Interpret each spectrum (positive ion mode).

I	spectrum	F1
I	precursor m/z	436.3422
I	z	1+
x=57.0707 y=0.12 C4H9+
x=69.0704 y=0.04
x=71.0862 y=0.24 C5H11+
x=85.1015 y=0.03
x=92.0192 y=0.13
x=92.0254 y=0.05
x=98.9848 y=0.05
x=149.0233 y=1.00 C8H5O3+
x=167.0334 y=0.20 C8H7O4+
x=242.1211 y=0.03
x=279.1589 y=0.10 C16H23O4+
x=340.3931 y=0.20
x=376.2578 y=0.04
x=391.3419 y=0.04
Assignment: C26H46NO4+; most likely C26H42O4 as [M+NH4]+. No structure assigned. Likely class: Benzene and substituted derivatives. It comes off at 10.0 min.
Ranked candidates for C26H42O4 [M+NH4]+: Diisononyl phthalate, CC(C)CCCCCCOC(=O)c1ccccc1C(=O)OCCCCCCC(C)C (0.06) | Octyl decyl phthalate, CCCCCCCCCCOC(=O)c1ccccc1C(=O)OCCCCCCCC (0.04) | bis(3,5,5-trimethylhexyl) benzene-1,4-dicarboxylate, CC(CCOC(=O)c1ccc(C(=O)OCCC(C)CC(C)(C)C)cc1)CC(C)(C)C (0.03) | bis(3,5,5-trimethylhexyl) benzene-1,3-dicarboxylate, CC(CCOC(=O)c1cccc(C(=O)OCCC(C)CC(C)(C)C)c1)CC(C)(C)C (0.03) | not listed (0.84)

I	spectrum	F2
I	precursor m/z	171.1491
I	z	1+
x=55.0549 y=0.04 C4H7+
x=59.0611 y=0.01
x=68.0501 y=0.02
x=70.0657 y=0.04 C4H8N+
x=72.0450 y=0.57 C3H6NO+ (loss of C6H13N)
x=83.0861 y=0.20 C6H11+ (loss of C3H8N2O)
x=84.0811 y=0.01
x=88.9531 y=0.01
x=89.0714 y=0.72 C3H9N2O+ (loss of C6H10)
x=111.0918 y=0.24 C6H11N2+ (loss of C3H8O)
x=112.0760 y=0.01
x=112.0953 y=0.01
x=148.9770 y=0.01
x=171.1489 y=1.00 C9H19N2O+ (precursor)
Assignment: C9H19N2O+; most likely C9H18N2O as [M+H]+. No structure assigned. It comes off at 10.0 min.
Ranked candidates for C9H18N2O [M+H]+: 3-Cyclohexyl-1,1-dimethylurea, CN(C)C(=O)NC1CCCCC1 (0.28) | not listed (0.72)

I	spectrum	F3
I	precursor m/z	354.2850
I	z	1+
x=57.0707 y=0.08 C4H9+
x=59.0499 y=0.21 C3H7O+
x=59.0611 y=0.04
x=69.0705 y=0.05 C5H9+
x=71.0861 y=0.04 C5H11+
x=83.0860 y=0.04
x=87.0446 y=0.13 C4H7O2+
x=102.0916 y=0.04
x=103.0757 y=1.00 C5H11O2+
x=163.1327 y=0.04 C8H19O3+
x=175.1331 y=0.06 C9H19O3+
x=310.3456 y=0.12
x=311.3493 y=0.05
x=354.2865 y=0.04 C17H40NO6+ (precursor)
Assignment: C17H40NO6+; most likely C17H36O6 as [M+NH4]+. No structure assigned. Likely class: Organooxygen compounds. It comes off at 10.0 min.
Ranked candidates for C17H36O6 [M+NH4]+: CCCCOCCOCCOCOCCOCCOCCCC (0.41) | not listed (0.59)

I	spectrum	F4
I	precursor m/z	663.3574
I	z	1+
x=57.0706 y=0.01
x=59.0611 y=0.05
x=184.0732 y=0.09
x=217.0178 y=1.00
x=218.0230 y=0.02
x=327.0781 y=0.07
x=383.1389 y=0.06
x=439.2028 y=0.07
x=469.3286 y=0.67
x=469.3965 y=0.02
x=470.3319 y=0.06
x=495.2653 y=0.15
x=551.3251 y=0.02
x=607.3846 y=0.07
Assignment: Unassigned. It comes off at 10.0 min.

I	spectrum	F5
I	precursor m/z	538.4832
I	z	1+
x=57.0706 y=0.03
x=59.0611 y=0.03
x=60.0815 y=0.12 C3H10N+
x=67.0550 y=0.02
x=69.0706 y=0.03
x=71.0861 y=0.03
x=81.0705 y=0.03
x=83.0860 y=0.03
x=85.0289 y=1.00 C4H5O2+
x=95.0860 y=0.02
x=97.1017 y=0.02
x=144.1021 y=0.03
x=497.2962 y=0.03
x=538.4827 y=0.66 C33H64NO4+ (precursor)
Assignment: The ion is C33H64NO4+. Likely class: Fatty Acyls. It comes off at 10.1 min.

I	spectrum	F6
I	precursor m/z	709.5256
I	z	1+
x=71.0736 y=0.07
x=81.0706 y=0.02
x=86.0970 y=0.51 C5H12N+
x=92.0238 y=0.04
x=93.0706 y=0.01
x=95.0859 y=0.02
x=146.9818 y=0.55 C2H5NaO4P+
x=184.0737 y=0.02
x=486.4682 y=0.06 C33H60NO+
x=526.4592 y=0.89 C33H61NNaO2+
x=527.4640 y=0.12
x=650.4522 y=0.43 C35H66NNaO6P+ (loss of C3H9N)
x=651.4553 y=0.07
x=709.5256 y=1.00 C38H75N2NaO6P+ (precursor)
Assignment: C38H75N2NaO6P+; most likely C38H75N2O6P as [M+Na]+. No structure assigned. Likely class: Sphingolipids. It comes off at 10.1 min.

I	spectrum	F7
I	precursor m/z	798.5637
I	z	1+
x=60.0815 y=0.04
x=71.0738 y=0.01
x=86.0970 y=0.24 C5H12N+
x=92.0207 y=0.03
x=104.1074 y=0.02
x=124.9998 y=0.10 C2H6O4P+
x=146.9817 y=0.04
x=184.0732 y=1.00 C5H15NO4P+
x=185.0767 y=0.04
x=217.0175 y=0.01
x=264.2666 y=0.01
x=615.4918 y=0.10 C39H68O3P+
x=739.4838 y=0.03
x=798.5635 y=0.18 C44H81NO9P+ (precursor)
Assignment: [M+H]+ of PC 36:4;O, C44H80NO9P. It comes off at 10.1 min.

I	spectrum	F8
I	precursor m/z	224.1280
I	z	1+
x=58.0659 y=0.14 C3H8N+
x=60.0814 y=0.08 C3H10N+
x=79.0549 y=0.14 C6H7+
x=91.0545 y=0.03 C7H7+
x=93.0703 y=0.51 C7H9+
x=105.0448 y=0.02
x=107.0858 y=0.03 C8H11+
x=119.0189 y=0.03
x=119.0485 y=0.02 C8H7O+
x=121.0649 y=0.23 C8H9O+
x=142.0342 y=0.03
x=163.1480 y=0.02
x=165.0546 y=0.40 C9H9O3+ (loss of C3H9N)
x=224.1277 y=1.00 C12H18NO3+ (precursor)
Assignment: The ion is C12H18NO3+. It comes off at 10.1 min.
Ranked candidates for C12H18NO3 [M]+: tyrosine betaine, C[N+](C)(C)C(Cc1ccc(O)cc1)C(=O)O (0.10) | C[N+](C)(C)CC(OC(=O)O)c1ccccc1 (in silico) (0.05) | not listed (0.85)

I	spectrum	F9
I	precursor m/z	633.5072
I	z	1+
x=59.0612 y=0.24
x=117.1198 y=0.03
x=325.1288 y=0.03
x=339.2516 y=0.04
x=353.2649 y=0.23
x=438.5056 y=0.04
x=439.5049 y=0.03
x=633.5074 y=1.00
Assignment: No annotation. It comes off at 10.1 min.

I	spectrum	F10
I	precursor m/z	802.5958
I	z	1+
x=60.0816 y=0.03
x=86.0969 y=0.16 C5H12N+
x=104.1073 y=0.02
x=124.9998 y=0.08 C2H6O4P+
x=184.0732 y=1.00 C5H15NO4P+
x=185.0767 y=0.03
x=784.5844 y=0.12 C44H83NO8P+ (loss of H2O)
x=785.5868 y=0.03
x=802.5908 y=0.01 C44H85NO9P+ (precursor)
Assignment: [M+H]+ of PC 36:2;O, C44H84NO9P. It comes off at 10.1 min.

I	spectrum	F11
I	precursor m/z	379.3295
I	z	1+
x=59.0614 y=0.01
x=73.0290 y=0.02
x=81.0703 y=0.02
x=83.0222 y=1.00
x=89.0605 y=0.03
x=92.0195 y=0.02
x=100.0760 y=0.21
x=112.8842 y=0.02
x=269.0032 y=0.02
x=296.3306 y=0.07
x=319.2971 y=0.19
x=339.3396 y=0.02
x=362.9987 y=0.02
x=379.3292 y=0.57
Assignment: Unknown. It comes off at 10.1 min.

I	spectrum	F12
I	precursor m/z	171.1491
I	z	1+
x=55.0549 y=0.05 C4H7+
x=59.0610 y=0.01
x=70.0656 y=0.05 C4H8N+
x=72.0450 y=0.54 C3H6NO+ (loss of C6H13N)
x=72.0813 y=0.01
x=83.0861 y=0.14 C6H11+ (loss of C3H8N2O)
x=88.9529 y=0.01
x=89.0714 y=0.69 C3H9N2O+ (loss of C6H10)
x=92.0228 y=0.03
x=111.0919 y=0.20 C6H11N2+ (loss of C3H8O)
x=112.0952 y=0.02
x=112.1122 y=0.01
x=171.1489 y=1.00 C9H19N2O+ (precursor)
Assignment: C9H19N2O+; most likely C9H18N2O as [M+H]+. No structure assigned. It comes off at 10.1 min.
Ranked candidates for C9H18N2O [M+H]+: 3-Cyclohexyl-1,1-dimethylurea, CN(C)C(=O)NC1CCCCC1 (0.28) | not listed (0.72)

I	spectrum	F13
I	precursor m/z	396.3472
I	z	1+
x=67.0549 y=0.02
x=69.0704 y=0.03 C5H9+
x=71.0861 y=0.06 C5H11+
x=81.0706 y=0.03 C6H9+
x=82.0657 y=0.47 C5H8N+
x=83.0863 y=0.02
x=85.1018 y=0.03 C6H13+
x=92.0233 y=0.02
x=95.0860 y=0.03
x=96.0811 y=0.03 C6H10N+
x=102.0555 y=0.02
x=320.3312 y=0.65 C22H42N+ (loss of C2H4O3)
x=321.3350 y=0.06
x=396.3468 y=1.00 C24H46NO3+ (precursor)
Assignment: Tentative composition C24H46NO3+. It comes off at 10.2 min.

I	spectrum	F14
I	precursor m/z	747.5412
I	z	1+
x=71.0736 y=0.08
x=81.0706 y=0.03
x=83.0610 y=0.03
x=86.0970 y=0.68 C5H12N+
x=92.0217 y=0.03
x=146.9817 y=0.40 C2H5NaO4P+
x=184.0732 y=0.45
x=185.0771 y=0.07
x=552.6089 y=0.03
x=564.4747 y=1.00
x=565.4767 y=0.16
x=688.4669 y=0.34
x=689.4747 y=0.07
x=747.5396 y=0.92 C41H77N2NaO6P+ (precursor)
Assignment: C41H77N2NaO6P+; most likely C41H77N2O6P as [M+Na]+. No structure assigned. It comes off at 10.2 min.

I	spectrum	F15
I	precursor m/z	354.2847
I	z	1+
x=57.0707 y=0.06 C4H9+
x=59.0499 y=0.25 C3H7O+
x=69.0705 y=0.02
x=71.0861 y=0.03
x=87.0445 y=0.13 C4H7O2+
x=89.0600 y=0.02
x=101.0964 y=0.02
x=103.0757 y=1.00 C5H11O2+
x=119.0700 y=0.03
x=163.1325 y=0.03
x=175.1327 y=0.06 C9H19O3+
x=310.3463 y=0.12
x=311.3495 y=0.04
x=312.3242 y=0.01
Assignment: C17H40NO6+; most likely C17H36O6 as [M+NH4]+. No structure assigned. Likely class: Organooxygen compounds. It comes off at 10.2 min.
Ranked candidates for C17H36O6 [M+NH4]+: CCCCOCCOCCOCOCCOCCOCCCC (0.42) | not listed (0.58)

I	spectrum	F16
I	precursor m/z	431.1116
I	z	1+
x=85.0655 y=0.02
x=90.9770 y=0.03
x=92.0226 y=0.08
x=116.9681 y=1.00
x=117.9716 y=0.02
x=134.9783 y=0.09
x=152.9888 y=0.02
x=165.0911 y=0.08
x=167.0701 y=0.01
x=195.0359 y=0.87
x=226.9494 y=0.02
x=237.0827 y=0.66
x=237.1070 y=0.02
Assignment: No annotation. It comes off at 10.2 min.

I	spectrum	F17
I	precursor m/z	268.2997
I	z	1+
x=55.0549 y=0.06 C4H7+
x=57.0705 y=0.06 C4H9+
x=69.0705 y=0.14 C5H9+
x=71.0860 y=0.03 C5H11+
x=81.0701 y=0.01 C6H9+
x=83.0862 y=0.10 C6H11+
x=92.0198 y=0.04
x=93.0702 y=0.01
x=97.1014 y=0.06 C7H13+
x=111.1178 y=0.02 C8H15+
x=116.0652 y=0.01
x=116.9679 y=0.02
x=209.0205 y=0.01
x=268.2993 y=1.00 C18H38N+ (precursor)
Assignment: The ion is C18H38N+. Likely class: Harmala alkaloids. It comes off at 10.3 min.

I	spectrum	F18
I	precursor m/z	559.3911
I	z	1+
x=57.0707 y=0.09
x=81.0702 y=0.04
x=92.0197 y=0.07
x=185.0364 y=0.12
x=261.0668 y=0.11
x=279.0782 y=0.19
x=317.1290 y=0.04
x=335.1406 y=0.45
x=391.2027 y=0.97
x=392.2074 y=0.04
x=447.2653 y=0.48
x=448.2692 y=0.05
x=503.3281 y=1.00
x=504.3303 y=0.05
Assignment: Unknown. It comes off at 10.3 min.

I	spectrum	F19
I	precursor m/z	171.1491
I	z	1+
x=55.0549 y=0.04 C4H7+
x=59.0609 y=0.01
x=70.0657 y=0.03 C4H8N+
x=72.0451 y=0.56 C3H6NO+ (loss of C6H13N)
x=83.0861 y=0.15 C6H11+ (loss of C3H8N2O)
x=89.0714 y=0.75 C3H9N2O+ (loss of C6H10)
x=90.0747 y=0.01
x=92.0192 y=0.01
x=92.0240 y=0.01
x=111.0920 y=0.12 C6H11N2+ (loss of C3H8O)
x=112.0955 y=0.01
x=148.9767 y=0.03
x=171.1489 y=1.00 C9H19N2O+ (precursor)
Assignment: C9H19N2O+; most likely C9H18N2O as [M+H]+. No structure assigned. It comes off at 10.3 min.
Ranked candidates for C9H18N2O [M+H]+: 3-Cyclohexyl-1,1-dimethylurea, CN(C)C(=O)NC1CCCCC1 (0.28) | not listed (0.72)

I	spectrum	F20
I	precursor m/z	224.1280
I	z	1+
x=58.0660 y=0.11 C3H8N+
x=60.0814 y=0.06 C3H10N+
x=79.0550 y=0.13 C6H7+
x=91.0545 y=0.06 C7H7+
x=93.0704 y=0.36 C7H9+
x=98.9845 y=0.07
x=116.9682 y=0.02
x=121.0648 y=0.19 C8H9O+
x=126.9073 y=0.02
x=163.1479 y=0.02
x=165.0544 y=0.38 C9H9O3+ (loss of C3H9N)
x=165.1387 y=0.02
x=166.0578 y=0.02
x=224.1275 y=1.00 C12H18NO3+ (precursor)
Assignment: The ion is C12H18NO3+. It comes off at 10.3 min.
Ranked candidates for C12H18NO3 [M]+: tyrosine betaine, C[N+](C)(C)C(Cc1ccc(O)cc1)C(=O)O (0.10) | C[N+](C)(C)CC(OC(=O)O)c1ccccc1 (in silico) (0.05) | not listed (0.85)

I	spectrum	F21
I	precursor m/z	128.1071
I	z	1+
x=55.0550 y=0.03
x=59.0611 y=0.04
x=69.0341 y=0.14 C4H5O+ (loss of C3H9N)
x=69.0706 y=0.03
x=70.0658 y=1.00 C4H8N+ (loss of C3H6O)
x=82.0655 y=0.03
x=83.0861 y=0.15 C6H11+ (loss of CH3NO)
x=84.0814 y=0.03
x=86.0606 y=0.05 C4H8NO+ (loss of C3H6)
x=88.0761 y=0.11 C4H10NO+ (loss of C3H4)
x=109.0752 y=0.03
x=110.0968 y=0.04 C7H12N+ (loss of H2O)
x=111.0919 y=0.12
x=128.1071 y=0.69 C7H14NO+ (precursor)
Assignment: The ion is C7H14NO+. It comes off at 10.3 min.

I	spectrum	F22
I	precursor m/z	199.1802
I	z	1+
x=69.0704 y=0.02
x=72.0451 y=0.08 C3H6NO+
x=74.0971 y=1.00 C4H12N+
x=75.1003 y=0.02
x=83.0861 y=0.04
x=92.0216 y=0.10
x=98.0971 y=0.07 C6H12N+
x=98.9758 y=0.20
x=100.0761 y=0.37 C5H10NO+ (loss of C6H13N)
x=109.0751 y=0.02
x=116.9865 y=0.12
x=134.9966 y=0.02
x=150.9329 y=0.02
x=199.1805 y=0.46 C11H23N2O+ (precursor)
Assignment: C11H23N2O+; most likely C11H22N2O as [M+H]+. No structure assigned. It comes off at 10.3 min.
Ranked candidates for C11H22N2O [M+H]+: 3-cyclohexyl-1,1-diethylurea, CCN(CC)C(=O)NC1CCCCC1 (0.14) | not listed (0.86)

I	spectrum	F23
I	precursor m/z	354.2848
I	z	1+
x=57.0706 y=0.06 C4H9+
x=59.0499 y=0.19 C3H7O+
x=69.0704 y=0.03
x=83.0860 y=0.03
x=87.0444 y=0.11 C4H7O2+
x=101.0965 y=0.04
x=103.0757 y=1.00 C5H11O2+
x=119.0704 y=0.04 C5H11O3+
x=163.1326 y=0.03
x=175.1328 y=0.06 C9H19O3+
x=310.3463 y=0.29
x=311.3496 y=0.11
x=312.3271 y=0.10
x=354.2838 y=0.04 C17H40NO6+ (precursor)
Assignment: C17H40NO6+; most likely C17H36O6 as [M+NH4]+. No structure assigned. Likely class: Organooxygen compounds. It comes off at 10.4 min.
Ranked candidates for C17H36O6 [M+NH4]+: CCCCOCCOCCOCOCCOCCOCCCC (0.41) | not listed (0.59)

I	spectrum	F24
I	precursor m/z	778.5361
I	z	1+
x=60.0816 y=0.03
x=86.0970 y=0.22 C5H12N+
x=124.9998 y=0.13 C2H6O4P+
x=184.0732 y=1.00 C5H15NO4P+
x=185.0769 y=0.03
x=778.5338 y=0.08 C44H77NO8P+ (precursor)
Assignment: Fragments are those of a phosphatidylcholine. Mass fits PC 36:6, C44H76NO8P, as [M+H]+. It comes off at 10.4 min.

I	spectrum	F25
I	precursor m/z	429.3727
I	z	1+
x=57.0707 y=0.13 C4H9+
x=71.0862 y=0.15 C5H11+
x=81.0704 y=0.06 C6H9+
x=85.1016 y=0.07 C6H13+
x=149.0960 y=0.12 C10H13O+
x=163.1116 y=0.16 C11H15O+
x=165.0908 y=1.00 C10H13O2+
x=166.0943 y=0.05
x=175.1110 y=0.05
x=177.0907 y=0.11 C11H13O2+
x=191.1065 y=0.11 C12H15O2+
x=205.1218 y=0.11
x=219.1378 y=0.06 C14H19O2+
x=429.3723 y=0.70 C29H49O2+ (precursor)
Assignment: The ion is C29H49O2+. Likely class: Prenol lipids. It comes off at 10.4 min.
Ranked candidates: Cc1c(C)c2c(c(C)c1O)C=CC(C)(CCCC(C)CCCC(C)CCCC(C)C)O2 as [M+H]+ (0.12) | Tocopherylquinone, CC1=C(C)C(=O)C(CCC(C)(O)CCCC(C)CCCC(C)CCCC(C)C)=C(C)C1=O as [M+H-H2O]+ (0.09) | Cc1c(C)c2c(c(C)c1O)CCC(C)(CCCC(C)CCCC(C)CCCC(C)(C)O)O2 as [M+H-H2O]+ (0.04) | 13-hydroxy-alpha-tocopherol, Cc1c(C)c2c(c(C)c1O)CCC(C)(CCCC(C)CCCC(C)CCCC(C)CO)O2 as [M+H-H2O]+ (0.03) | not listed (0.72)

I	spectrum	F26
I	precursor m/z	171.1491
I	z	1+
x=55.0550 y=0.04 C4H7+
x=67.0547 y=0.01
x=68.0500 y=0.01
x=70.0656 y=0.04 C4H8N+
x=72.0451 y=0.56 C3H6NO+ (loss of C6H13N)
x=83.0860 y=0.15 C6H11+ (loss of C3H8N2O)
x=89.0714 y=0.81 C3H9N2O+ (loss of C6H10)
x=109.1015 y=0.01
x=110.0967 y=0.01
x=111.0920 y=0.12 C6H11N2+ (loss of C3H8O)
x=112.0953 y=0.01
x=112.1121 y=0.01
x=148.9770 y=0.04
x=171.1489 y=1.00 C9H19N2O+ (precursor)
Assignment: C9H19N2O+; most likely C9H18N2O as [M+H]+. No structure assigned. It comes off at 10.4 min.
Ranked candidates for C9H18N2O [M+H]+: 3-Cyclohexyl-1,1-dimethylurea, CN(C)C(=O)NC1CCCCC1 (0.28) | not listed (0.72)

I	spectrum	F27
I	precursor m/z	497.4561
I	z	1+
x=55.0552 y=0.05 C4H7+
x=57.0707 y=0.77 C4H9+
x=71.0862 y=1.00 C5H11+
x=73.0289 y=0.09 C3H5O2+
x=85.1018 y=0.64 C6H13+
x=89.0602 y=0.07
x=92.0204 y=0.13
x=99.1173 y=0.16 C7H15+
x=101.0600 y=0.42 C5H9O2+
x=111.0444 y=0.47 C6H7O2+
x=129.0547 y=0.49 C6H9O3+
x=147.0652 y=0.22 C6H11O4+
x=184.0734 y=0.17
x=297.2418 y=0.18
Assignment: The ion is C31H61O4+. Likely class: Fatty Acyls. It comes off at 10.4 min.

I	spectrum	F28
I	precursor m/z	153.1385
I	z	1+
x=68.0501 y=0.02 C4H6N+ (loss of C5H11N)
x=70.0657 y=0.01 C4H8N+ (loss of C5H9N)
x=81.0706 y=0.01 C6H9+ (loss of C3H8N2)
x=92.0208 y=0.01
x=92.9320 y=0.05
x=98.0967 y=0.03 C6H12N+ (loss of C3H5N)
x=110.9426 y=0.01
x=111.0918 y=0.12 C6H11N2+ (loss of C3H6)
x=112.0956 y=0.01
x=116.9681 y=0.11
x=124.0995 y=0.03
x=153.1384 y=1.00 C9H17N2+ (precursor)
Assignment: The ion is C9H17N2+. It comes off at 10.5 min.

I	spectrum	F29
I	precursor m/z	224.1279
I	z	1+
x=58.0659 y=0.12 C3H8N+
x=60.0815 y=0.06 C3H10N+
x=79.0547 y=0.11 C6H7+
x=91.0546 y=0.03 C7H7+
x=92.0215 y=0.08
x=93.0704 y=0.42 C7H9+
x=98.9845 y=0.06
x=112.9937 y=0.02
x=119.0491 y=0.02 C8H7O+
x=121.0649 y=0.23 C8H9O+
x=149.0235 y=0.02
x=165.0547 y=0.35 C9H9O3+ (loss of C3H9N)
x=181.9753 y=0.02
x=224.1278 y=1.00 C12H18NO3+ (precursor)
Assignment: The ion is C12H18NO3+. It comes off at 10.5 min.
Ranked candidates for C12H18NO3 [M]+: tyrosine betaine, C[N+](C)(C)C(Cc1ccc(O)cc1)C(=O)O (0.10) | C[N+](C)(C)CC(OC(=O)O)c1ccccc1 (in silico) (0.05) | not listed (0.85)

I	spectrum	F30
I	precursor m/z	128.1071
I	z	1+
x=69.0342 y=0.05 C4H5O+ (loss of C3H9N)
x=69.0705 y=0.03
x=70.0658 y=1.00 C4H8N+ (loss of C3H6O)
x=82.0657 y=0.05 C5H8N+ (loss of C2H6O)
x=83.0861 y=0.19 C6H11+ (loss of CH3NO)
x=84.0812 y=0.06 C5H10N+ (loss of C2H4O)
x=85.0767 y=0.03
x=86.0608 y=0.03
x=87.9295 y=0.03
x=88.0761 y=0.14 C4H10NO+ (loss of C3H4)
x=110.0962 y=0.08 C7H12N+ (loss of H2O)
x=111.0921 y=0.09
x=128.1071 y=0.68 C7H14NO+ (precursor)
Assignment: The ion is C7H14NO+. It comes off at 10.5 min.

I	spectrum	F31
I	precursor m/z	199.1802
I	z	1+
x=62.9824 y=0.02
x=72.0450 y=0.06 C3H6NO+
x=74.0604 y=0.02
x=74.0970 y=1.00 C4H12N+
x=83.0861 y=0.03
x=98.0969 y=0.11 C6H12N+
x=98.9756 y=0.24
x=100.0761 y=0.32 C5H10NO+ (loss of C6H13N)
x=116.9857 y=0.14
x=117.1025 y=0.02
x=134.9963 y=0.03
x=157.0762 y=0.02
x=182.0615 y=0.02
x=199.1801 y=0.42 C11H23N2O+ (precursor)
Assignment: C11H23N2O+; most likely C11H22N2O as [M+H]+. No structure assigned. It comes off at 10.5 min.
Ranked candidates for C11H22N2O [M+H]+: 3-cyclohexyl-1,1-diethylurea, CCN(CC)C(=O)NC1CCCCC1 (0.14) | not listed (0.86)

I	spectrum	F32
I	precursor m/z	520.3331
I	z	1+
x=59.0611 y=0.27
x=60.0815 y=0.34
x=74.0971 y=0.25
x=81.0702 y=0.07 C6H9+
x=89.0602 y=1.00 C4H9O2+
x=95.0860 y=0.07 C7H11+
x=121.1007 y=0.08 C9H13+
x=133.0861 y=0.53 C6H13O3+
x=177.1119 y=0.10 C8H17O4+
x=184.0737 y=0.09
x=264.2681 y=0.10
x=503.3066 y=0.47 C22H47O12+ (loss of NH3)
x=503.4114 y=0.07
x=520.3330 y=0.08 C22H50NO12+ (precursor)
Assignment: The ion is C22H50NO12+. Likely class: Organooxygen compounds. It comes off at 10.6 min.

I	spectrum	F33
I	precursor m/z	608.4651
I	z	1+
x=60.0815 y=0.07 C3H10N+
x=86.0970 y=0.25 C5H12N+
x=89.0602 y=0.08
x=104.1073 y=0.77 C5H14NO+
x=116.9682 y=0.01
x=124.9997 y=0.12 C2H6O4P+
x=133.0857 y=0.04
x=184.0732 y=1.00 C5H15NO4P+
x=185.0778 y=0.01
x=195.0356 y=0.03
x=217.0181 y=0.01
x=590.4551 y=0.05 C32H65NO6P+ (loss of H2O)
x=591.3565 y=0.03
x=608.4648 y=0.41 C32H67NO7P+ (precursor)
Assignment: Level 3: LPC 24:0 | C32H66NO7P | [M+H]+. The spectrum gives chain length, not branching or attachment site. It comes off at 10.6 min.

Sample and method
Organism: Homo sapiens
MS platform: Q-Exactive MS
Study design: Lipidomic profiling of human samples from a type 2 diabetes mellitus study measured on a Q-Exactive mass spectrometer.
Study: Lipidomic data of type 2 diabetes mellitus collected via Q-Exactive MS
